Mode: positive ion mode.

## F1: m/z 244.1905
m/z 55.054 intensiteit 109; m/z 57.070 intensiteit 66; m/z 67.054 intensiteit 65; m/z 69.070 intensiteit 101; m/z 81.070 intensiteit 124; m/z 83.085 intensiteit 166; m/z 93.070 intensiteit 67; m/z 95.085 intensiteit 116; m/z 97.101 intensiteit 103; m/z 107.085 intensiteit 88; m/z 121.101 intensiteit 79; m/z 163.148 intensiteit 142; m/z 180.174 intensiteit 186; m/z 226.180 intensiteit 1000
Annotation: Main product ions: 226.180 C13H24NO2+, 180.174 C12H22N+, 163.148 C12H19+, 83.085 C6H11+. Ion C13H26NO3+, likely [M+H]+ of C13H25NO3; structure open. Class: Fatty Acyls. RT 5.3 min.
Candidates for C13H25NO3 [M+H]+, with the chance of each: 13-amino-13-oxotridecanoic acid, NC(=O)CCCCCCCCCCCC(=O)O (in silico) 0.21; other 0.79

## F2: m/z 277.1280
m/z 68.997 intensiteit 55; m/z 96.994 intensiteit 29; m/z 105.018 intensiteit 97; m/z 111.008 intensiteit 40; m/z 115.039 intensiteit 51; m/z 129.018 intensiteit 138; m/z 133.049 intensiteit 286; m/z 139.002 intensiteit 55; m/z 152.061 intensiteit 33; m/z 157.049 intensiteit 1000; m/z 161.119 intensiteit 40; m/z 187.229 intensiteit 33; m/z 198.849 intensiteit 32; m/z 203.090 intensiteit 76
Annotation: Neutral formula C12H20O7 ([M+H]+); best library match Triethyl citrate, SMILES CCOC(=O)CC(O)(CC(=O)OCC)C(=O)OCC. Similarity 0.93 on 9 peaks. RT 5.4 min.

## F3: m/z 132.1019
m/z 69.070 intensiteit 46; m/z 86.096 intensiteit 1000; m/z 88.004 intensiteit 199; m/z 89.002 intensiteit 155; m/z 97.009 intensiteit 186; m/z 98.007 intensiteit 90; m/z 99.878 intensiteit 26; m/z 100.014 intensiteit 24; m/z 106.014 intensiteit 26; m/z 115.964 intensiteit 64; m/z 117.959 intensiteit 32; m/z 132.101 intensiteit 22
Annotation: Ion C6H14NO2+, likely [M+H]+ of C6H13NO2; structure open. Class: Carboxylic acids and derivatives. RT 5.6 min.
Candidates for C6H13NO2 [M+H]+, with the chance of each: Leucine, CC(C)CC(N)C(=O)O 0.13; Isoleucine, CCC(C)C(N)C(=O)O 0.06; Norleucine, CCCCC(N)C(=O)O 0.04; other 0.77

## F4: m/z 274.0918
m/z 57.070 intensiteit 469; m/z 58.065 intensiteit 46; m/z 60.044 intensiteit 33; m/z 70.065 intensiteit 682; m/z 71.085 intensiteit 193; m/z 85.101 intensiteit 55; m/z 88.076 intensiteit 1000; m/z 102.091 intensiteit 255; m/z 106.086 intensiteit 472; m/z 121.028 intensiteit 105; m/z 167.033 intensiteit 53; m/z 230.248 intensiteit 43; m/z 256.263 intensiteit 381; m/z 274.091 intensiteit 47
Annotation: Formula only (level 4): C11H15NO7, [M+H]+. RT 5.6 min.

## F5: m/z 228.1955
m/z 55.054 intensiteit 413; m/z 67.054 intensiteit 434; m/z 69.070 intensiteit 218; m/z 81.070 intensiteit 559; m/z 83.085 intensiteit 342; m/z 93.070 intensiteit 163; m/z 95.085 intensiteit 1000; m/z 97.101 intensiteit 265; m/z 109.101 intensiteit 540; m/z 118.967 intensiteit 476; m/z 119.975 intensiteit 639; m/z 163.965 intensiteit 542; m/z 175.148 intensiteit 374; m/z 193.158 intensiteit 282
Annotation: Composition C13H26NO2+; not identified further. RT 5.6 min.

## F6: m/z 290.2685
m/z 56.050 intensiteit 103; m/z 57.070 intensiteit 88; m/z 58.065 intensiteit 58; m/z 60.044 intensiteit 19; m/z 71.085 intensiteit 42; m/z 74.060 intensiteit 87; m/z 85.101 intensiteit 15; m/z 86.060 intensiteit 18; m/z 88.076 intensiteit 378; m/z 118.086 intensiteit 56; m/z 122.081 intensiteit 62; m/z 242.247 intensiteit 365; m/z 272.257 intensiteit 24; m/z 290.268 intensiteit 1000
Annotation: Composition C16H36NO3+; not identified further. Class: Organonitrogen compounds. RT 5.7 min.

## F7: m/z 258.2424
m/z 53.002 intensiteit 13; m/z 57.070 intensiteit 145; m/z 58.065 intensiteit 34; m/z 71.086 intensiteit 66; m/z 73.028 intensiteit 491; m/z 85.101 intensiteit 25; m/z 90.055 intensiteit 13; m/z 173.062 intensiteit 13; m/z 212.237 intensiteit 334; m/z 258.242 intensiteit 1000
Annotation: Assigned ions: 212.237 C14H30N+, 73.028 C3H5O2+. Ion C15H32NO2+, likely [M+H]+ of C15H31NO2; structure open. Class: Carboxylic acids and derivatives. RT 5.7 min.

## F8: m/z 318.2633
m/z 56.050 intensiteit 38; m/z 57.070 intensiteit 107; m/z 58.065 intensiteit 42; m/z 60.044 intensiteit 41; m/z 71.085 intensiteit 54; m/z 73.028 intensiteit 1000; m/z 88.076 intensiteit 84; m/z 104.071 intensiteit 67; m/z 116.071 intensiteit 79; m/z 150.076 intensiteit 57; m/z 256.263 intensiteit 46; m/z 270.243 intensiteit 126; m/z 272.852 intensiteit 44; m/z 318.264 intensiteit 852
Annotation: Main product ions: 270.243 C16H32NO2+, 73.028 C3H5O2+, 57.070 C4H9+. Best ion formula, uncertain: C17H36NO4+. RT 5.8 min.

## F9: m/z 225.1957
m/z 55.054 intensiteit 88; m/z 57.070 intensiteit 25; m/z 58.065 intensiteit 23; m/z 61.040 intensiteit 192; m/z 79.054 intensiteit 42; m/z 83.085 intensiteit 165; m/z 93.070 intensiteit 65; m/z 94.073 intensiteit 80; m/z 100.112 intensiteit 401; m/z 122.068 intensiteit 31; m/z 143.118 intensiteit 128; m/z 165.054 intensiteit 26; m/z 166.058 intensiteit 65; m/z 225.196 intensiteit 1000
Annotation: Fragment formulas: 143.118 C7H15N2O+, 100.112 C6H14N+, 93.070 C7H9+, 83.085 C6H11+, 79.054 C6H7+, 55.054 C4H7+. Dicyclohexylurea, O=C(NC1CCCCC1)NC1CCCCC1; C13H24N2O, [M+H]+. No standard was run. RT 5.8 min.
Candidates for C13H24N2O [M+H]+, with the chance of each: Dicyclohexylurea, O=C(NC1CCCCC1)NC1CCCCC1 0.97; other 0.03

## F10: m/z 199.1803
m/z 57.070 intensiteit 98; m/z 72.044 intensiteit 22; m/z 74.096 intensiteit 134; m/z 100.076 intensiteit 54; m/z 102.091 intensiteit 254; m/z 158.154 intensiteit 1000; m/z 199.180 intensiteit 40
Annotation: Composition C11H23N2O+; not identified further. Class: Organic carbonic acids and derivatives. RT 5.8 min.

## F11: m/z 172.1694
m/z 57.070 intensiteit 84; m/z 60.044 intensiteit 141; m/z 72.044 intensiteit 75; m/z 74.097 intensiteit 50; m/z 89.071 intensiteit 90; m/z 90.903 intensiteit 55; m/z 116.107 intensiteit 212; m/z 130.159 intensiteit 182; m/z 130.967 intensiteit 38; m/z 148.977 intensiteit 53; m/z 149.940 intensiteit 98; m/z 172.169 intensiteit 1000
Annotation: Ion C10H22NO+, likely [M+H]+ of C10H21NO; structure open. Class: Carboxylic acids and derivatives. RT 5.9 min.
Candidates for C10H21NO [M+H]+, with the chance of each: N,N-Dibutylacetamide, CCCCN(CCCC)C(C)=O 0.50; other 0.50

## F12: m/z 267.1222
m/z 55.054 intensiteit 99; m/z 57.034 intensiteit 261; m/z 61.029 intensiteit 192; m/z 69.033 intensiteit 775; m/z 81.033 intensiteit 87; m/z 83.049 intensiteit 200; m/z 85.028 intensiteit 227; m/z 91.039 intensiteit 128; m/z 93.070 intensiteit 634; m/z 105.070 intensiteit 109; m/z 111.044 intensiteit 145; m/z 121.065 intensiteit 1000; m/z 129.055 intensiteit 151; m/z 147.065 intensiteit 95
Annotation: Composition C14H19O5+; not identified further. RT 5.9 min.
Candidates for C14H20O6 [M+H-H2O]+, with the chance of each: Cc1ccc(C2OC(CO)C(O)C(C(O)CO)O2)cc1 0.06; Cc1ccc(C2OCC(O)C(C(O)C(O)CO)O2)cc1 0.06; other 0.88

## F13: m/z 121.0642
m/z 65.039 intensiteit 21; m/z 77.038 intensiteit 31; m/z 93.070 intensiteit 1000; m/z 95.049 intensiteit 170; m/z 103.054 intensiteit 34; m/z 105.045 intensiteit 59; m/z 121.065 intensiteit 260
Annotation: Fragments: 95.049 C6H7O+, 93.070 C7H9+. Composition C8H9O+; not identified further. RT 5.9 min.

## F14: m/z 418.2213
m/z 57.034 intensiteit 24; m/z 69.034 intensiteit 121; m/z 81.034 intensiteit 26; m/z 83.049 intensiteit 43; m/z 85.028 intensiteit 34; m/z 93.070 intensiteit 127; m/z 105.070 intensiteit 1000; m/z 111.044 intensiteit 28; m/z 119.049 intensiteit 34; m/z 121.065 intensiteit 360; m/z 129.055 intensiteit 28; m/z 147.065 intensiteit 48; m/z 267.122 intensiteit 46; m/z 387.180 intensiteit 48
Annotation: Formula only (level 4): C22H29N5O2, [M+Na]+. RT 5.9 min.

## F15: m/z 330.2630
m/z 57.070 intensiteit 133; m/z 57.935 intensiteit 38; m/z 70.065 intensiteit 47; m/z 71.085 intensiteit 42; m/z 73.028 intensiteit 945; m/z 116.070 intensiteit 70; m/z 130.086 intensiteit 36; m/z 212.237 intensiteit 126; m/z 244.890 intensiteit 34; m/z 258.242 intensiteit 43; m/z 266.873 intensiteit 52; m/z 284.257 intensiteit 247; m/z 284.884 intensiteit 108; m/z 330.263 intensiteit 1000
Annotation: Main product ions: 284.257 C17H34NO2+, 212.237 C14H30N+, 73.028 C3H5O2+, 57.070 C4H9+. Composition C18H36NO4+; not identified further. RT 5.9 min.

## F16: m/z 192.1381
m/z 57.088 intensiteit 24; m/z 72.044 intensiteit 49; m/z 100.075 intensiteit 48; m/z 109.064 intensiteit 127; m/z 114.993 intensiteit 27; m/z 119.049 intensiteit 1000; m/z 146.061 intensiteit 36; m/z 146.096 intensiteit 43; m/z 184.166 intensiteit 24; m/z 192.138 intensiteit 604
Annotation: Composition C12H18NO+; not identified further. Class: Benzene and substituted derivatives. RT 6.0 min.

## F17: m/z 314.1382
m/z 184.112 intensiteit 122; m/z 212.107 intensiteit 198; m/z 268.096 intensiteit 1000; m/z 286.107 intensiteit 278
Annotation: Coumarin 314, CCOC(=O)c1cc2cc3c4c(c2oc1=O)CCCN4CCC3; C18H19NO4, [M+H]+. No standard was run. Class: Coumarins and derivatives. RT 6.1 min.
Candidates for C18H19NO4 [M+H]+, with the chance of each: Coumarin 314, CCOC(=O)c1cc2cc3c4c(c2oc1=O)CCCN4CCC3 0.90; other 0.10

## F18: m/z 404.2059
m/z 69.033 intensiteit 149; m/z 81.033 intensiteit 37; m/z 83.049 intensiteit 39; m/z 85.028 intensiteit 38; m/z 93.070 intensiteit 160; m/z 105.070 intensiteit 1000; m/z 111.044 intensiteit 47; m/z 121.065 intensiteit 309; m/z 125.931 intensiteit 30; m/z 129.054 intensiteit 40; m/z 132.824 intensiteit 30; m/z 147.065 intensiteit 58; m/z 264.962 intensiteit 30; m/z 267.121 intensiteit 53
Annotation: Fragment formulas: 121.065 C8H9O+, 105.070 C8H9+. Ion C22H30NO6+, likely [M+NH4]+ of C22H26O6; structure open. RT 6.1 min.
Candidates for C22H26O6 [M+NH4]+, with the chance of each: Cc1ccc(C2OC3COC(c4ccc(C)cc4)OC3C(C(O)CO)O2)cc1 0.47; Cc1ccc(C2OCC(C(O)C(O)C3COC(c4ccc(C)cc4)O3)O2)cc1 0.09; Cc1ccccc1C1OC2COC(c3ccccc3C)OC2C(C(O)CO)O1 0.04; Cc1ccc(C2OCC(C3OC(c4ccc(C)cc4)OC3C(O)CO)O2)cc1 0.03; other 0.37

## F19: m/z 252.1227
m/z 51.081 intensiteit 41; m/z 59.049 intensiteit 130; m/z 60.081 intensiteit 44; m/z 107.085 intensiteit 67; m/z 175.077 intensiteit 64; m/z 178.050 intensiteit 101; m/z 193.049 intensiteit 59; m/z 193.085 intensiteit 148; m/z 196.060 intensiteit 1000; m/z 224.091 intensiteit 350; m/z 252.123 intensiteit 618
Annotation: Composition C13H18NO4+; not identified further. Class: Pyridines and derivatives. RT 6.1 min.

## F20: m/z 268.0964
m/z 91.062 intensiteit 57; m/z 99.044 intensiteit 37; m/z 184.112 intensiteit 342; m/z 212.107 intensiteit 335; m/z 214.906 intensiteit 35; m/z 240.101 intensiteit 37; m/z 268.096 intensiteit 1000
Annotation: Main product ions: 212.107 C14H14NO+, 184.112 C13H14N+. Composition C16H14NO3+; not identified further. Class: Coumarins and derivatives. May be an in-source fragment. RT 6.2 min.

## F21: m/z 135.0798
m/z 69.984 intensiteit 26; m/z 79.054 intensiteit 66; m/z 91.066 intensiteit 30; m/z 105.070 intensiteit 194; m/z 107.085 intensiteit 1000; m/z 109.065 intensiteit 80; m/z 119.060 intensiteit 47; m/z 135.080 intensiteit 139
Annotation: Composition C9H11O+; not identified further. Class: Benzene and substituted derivatives. May be an in-source fragment. RT 6.3 min.

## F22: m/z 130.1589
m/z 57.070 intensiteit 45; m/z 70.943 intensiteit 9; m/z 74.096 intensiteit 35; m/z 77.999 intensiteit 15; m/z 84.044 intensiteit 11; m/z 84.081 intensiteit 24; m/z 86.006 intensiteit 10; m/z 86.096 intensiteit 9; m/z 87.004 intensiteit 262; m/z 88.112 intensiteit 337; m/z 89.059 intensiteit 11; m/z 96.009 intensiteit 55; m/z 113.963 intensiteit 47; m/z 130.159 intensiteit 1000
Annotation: Composition C8H20N+; not identified further. May be an in-source fragment. RT 6.3 min.

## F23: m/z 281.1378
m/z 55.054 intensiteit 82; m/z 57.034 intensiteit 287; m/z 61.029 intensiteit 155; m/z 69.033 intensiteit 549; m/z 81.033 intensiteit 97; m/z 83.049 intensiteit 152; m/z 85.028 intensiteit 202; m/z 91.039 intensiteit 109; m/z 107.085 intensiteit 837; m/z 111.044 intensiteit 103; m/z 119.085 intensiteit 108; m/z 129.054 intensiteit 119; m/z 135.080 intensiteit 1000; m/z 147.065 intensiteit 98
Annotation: Composition C15H21O5+; not identified further. RT 6.3 min.
Candidates for C15H22O6 [M+H-H2O]+, with the chance of each: Cc1ccc(C2OC(CO)C(O)C(C(O)CO)O2)cc1C 0.27; Cc1ccc(C2OCC(O)C(C(O)C(O)CO)O2)cc1C 0.09; Cc1ccc(C2OCC(O)C(C(O)C(O)CO)O2)c(C)c1 0.07; other 0.57

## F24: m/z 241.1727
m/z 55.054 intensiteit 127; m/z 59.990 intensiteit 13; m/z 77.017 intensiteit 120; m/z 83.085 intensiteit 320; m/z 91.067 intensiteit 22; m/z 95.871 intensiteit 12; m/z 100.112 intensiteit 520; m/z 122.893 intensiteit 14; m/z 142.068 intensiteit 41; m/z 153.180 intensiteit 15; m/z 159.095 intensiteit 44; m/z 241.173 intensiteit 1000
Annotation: N,N'-Dicyclohexylthiourea, C13H24N2S, [M+H]+, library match (level 2). SMILES S=C(NC1CCCCC1)NC1CCCCC1. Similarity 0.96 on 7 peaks. RT 6.3 min.

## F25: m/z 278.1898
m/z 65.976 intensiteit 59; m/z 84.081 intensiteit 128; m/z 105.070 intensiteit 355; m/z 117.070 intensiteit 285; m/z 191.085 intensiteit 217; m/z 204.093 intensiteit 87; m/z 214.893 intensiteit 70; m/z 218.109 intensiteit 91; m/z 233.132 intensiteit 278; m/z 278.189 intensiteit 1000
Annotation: Assigned ions: 233.132 C18H17+, 191.085 C15H11+, 117.070 C9H9+, 105.070 C8H9+, 84.081 C5H10N+. Tentative: Amitriptyline (C20H23N, [M+H]+), CN(C)CCC=C1c2ccccc2CCc2ccccc21, or a close isomer. Belongs to Dibenzocycloheptenes. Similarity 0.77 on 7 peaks. RT 6.4 min.

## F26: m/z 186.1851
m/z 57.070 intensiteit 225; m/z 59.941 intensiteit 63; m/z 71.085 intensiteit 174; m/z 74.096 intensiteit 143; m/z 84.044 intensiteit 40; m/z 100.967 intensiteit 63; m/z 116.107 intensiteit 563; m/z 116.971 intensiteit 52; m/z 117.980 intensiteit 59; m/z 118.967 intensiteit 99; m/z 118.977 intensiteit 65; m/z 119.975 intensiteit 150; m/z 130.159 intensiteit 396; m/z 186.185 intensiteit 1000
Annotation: Ion C11H24NO+, likely [M+H]+ of C11H23NO; structure open. RT 6.4 min.
Candidates for C11H23NO [M+H]+, with the chance of each: CCC(C)CNC(=O)C(C)C(C)C (in silico) 0.11; 3-methyl-N-(2-methylbutyl)pentanamide, CCC(C)CNC(=O)CC(C)CC 0.10; N-[(2S)-2-methylbutyl]hexanamide, CCCCCC(=O)NCC(C)CC 0.08; N-pentylhexanamide, CCCCCNC(=O)CCCCC 0.06; other 0.65

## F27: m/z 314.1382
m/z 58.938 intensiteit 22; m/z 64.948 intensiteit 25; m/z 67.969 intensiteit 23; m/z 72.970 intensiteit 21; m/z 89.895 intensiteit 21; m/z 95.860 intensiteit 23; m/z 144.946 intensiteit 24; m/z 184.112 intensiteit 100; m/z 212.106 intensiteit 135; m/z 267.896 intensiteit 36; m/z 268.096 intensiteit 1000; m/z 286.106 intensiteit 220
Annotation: Main product ions: 268.096 C16H14NO3+, 212.106 C14H14NO+, 184.112 C13H14N+. Coumarin 314, CCOC(=O)c1cc2cc3c4c(c2oc1=O)CCCN4CCC3; C18H19NO4, [M+H]+. No standard was run. Class: Coumarins and derivatives. RT 6.5 min.
Candidates for C18H19NO4 [M+H]+, with the chance of each: Coumarin 314, CCOC(=O)c1cc2cc3c4c(c2oc1=O)CCCN4CCC3 0.90; other 0.10

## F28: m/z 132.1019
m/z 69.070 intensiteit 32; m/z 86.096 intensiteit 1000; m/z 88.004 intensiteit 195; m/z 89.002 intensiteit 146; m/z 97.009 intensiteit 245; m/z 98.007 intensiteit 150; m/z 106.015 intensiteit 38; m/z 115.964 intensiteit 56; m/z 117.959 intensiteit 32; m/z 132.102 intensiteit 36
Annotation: Ion C6H14NO2+, likely [M+H]+ of C6H13NO2; structure open. Class: Carboxylic acids and derivatives. RT 6.5 min.
Candidates for C6H13NO2 [M+H]+, with the chance of each: Leucine, CC(C)CC(N)C(=O)O 0.13; Isoleucine, CCC(C)C(N)C(=O)O 0.06; Norleucine, CCCCC(N)C(=O)O 0.04; other 0.77

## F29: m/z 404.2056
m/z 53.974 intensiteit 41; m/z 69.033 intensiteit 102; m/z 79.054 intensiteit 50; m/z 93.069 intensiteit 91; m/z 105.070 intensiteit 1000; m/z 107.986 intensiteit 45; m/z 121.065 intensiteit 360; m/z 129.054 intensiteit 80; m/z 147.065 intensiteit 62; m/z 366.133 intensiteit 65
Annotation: Ion C22H30NO6+, likely [M+NH4]+ of C22H26O6; structure open. RT 6.6 min.
Candidates for C22H26O6 [M+NH4]+, with the chance of each: Cc1ccc(C2OC3COC(c4ccc(C)cc4)OC3C(C(O)CO)O2)cc1 0.47; Cc1ccc(C2OCC(C(O)C(O)C3COC(c4ccc(C)cc4)O3)O2)cc1 0.09; Cc1ccccc1C1OC2COC(c3ccccc3C)OC2C(C(O)CO)O1 0.04; Cc1ccc(C2OCC(C3OC(c4ccc(C)cc4)OC3C(O)CO)O2)cc1 0.03; other 0.37

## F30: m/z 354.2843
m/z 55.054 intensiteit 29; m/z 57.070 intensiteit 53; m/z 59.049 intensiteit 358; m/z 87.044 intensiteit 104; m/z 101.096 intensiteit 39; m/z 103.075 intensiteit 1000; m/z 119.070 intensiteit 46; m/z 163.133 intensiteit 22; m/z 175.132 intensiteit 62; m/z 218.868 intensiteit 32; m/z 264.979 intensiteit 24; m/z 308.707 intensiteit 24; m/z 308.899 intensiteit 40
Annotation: Peaks explained: 103.075 C5H11O2+, 87.044 C4H7O2+, 59.049 C3H7O+. Ion C17H40NO6+, likely [M+NH4]+ of C17H36O6; structure open. Class: Organooxygen compounds. RT 6.6 min.
Candidates for C17H36O6 [M+NH4]+, with the chance of each: CCCCOCCOCCOCOCCOCCOCCCC 0.42; other 0.58

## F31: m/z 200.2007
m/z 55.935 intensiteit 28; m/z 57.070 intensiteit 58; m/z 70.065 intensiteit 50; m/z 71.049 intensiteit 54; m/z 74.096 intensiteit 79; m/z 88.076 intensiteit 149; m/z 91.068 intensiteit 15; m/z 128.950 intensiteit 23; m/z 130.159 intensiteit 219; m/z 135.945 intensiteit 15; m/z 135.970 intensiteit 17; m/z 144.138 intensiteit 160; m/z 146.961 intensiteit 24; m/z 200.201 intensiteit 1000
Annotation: Ion C12H26NO+, likely [M+H]+ of C12H25NO; structure open. RT 6.7 min.
Candidates for C12H25NO [M+H]+, with the chance of each: N,N-dibutylbutanamide, CCCCN(CCCC)C(=O)CCC 0.47; other 0.53

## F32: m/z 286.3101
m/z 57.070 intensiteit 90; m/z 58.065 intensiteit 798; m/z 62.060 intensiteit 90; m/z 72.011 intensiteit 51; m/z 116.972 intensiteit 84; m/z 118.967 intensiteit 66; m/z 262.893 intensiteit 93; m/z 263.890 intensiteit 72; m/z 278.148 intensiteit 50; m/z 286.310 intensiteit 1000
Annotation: Composition C18H40NO+; not identified further. RT 6.7 min.

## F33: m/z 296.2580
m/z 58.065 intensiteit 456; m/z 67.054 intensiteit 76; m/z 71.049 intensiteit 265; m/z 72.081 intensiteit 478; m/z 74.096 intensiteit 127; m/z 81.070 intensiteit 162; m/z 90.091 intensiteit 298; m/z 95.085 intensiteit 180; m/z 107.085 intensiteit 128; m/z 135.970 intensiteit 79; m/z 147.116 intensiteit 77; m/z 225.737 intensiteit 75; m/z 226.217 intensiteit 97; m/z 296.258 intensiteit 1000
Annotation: Peaks explained: 90.091 C4H12NO+, 72.081 C4H10N+, 58.065 C3H8N+. Composition C18H34NO2+; not identified further. RT 7.0 min.

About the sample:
MS platform: Q Exactive
Study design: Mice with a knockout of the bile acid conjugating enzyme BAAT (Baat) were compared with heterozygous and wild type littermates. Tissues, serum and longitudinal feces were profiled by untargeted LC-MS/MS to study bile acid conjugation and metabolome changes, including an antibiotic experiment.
Run type: blank
Study: BAAT knockout mouse metabolome
Keywords: Mouse, bile acid, BAAT
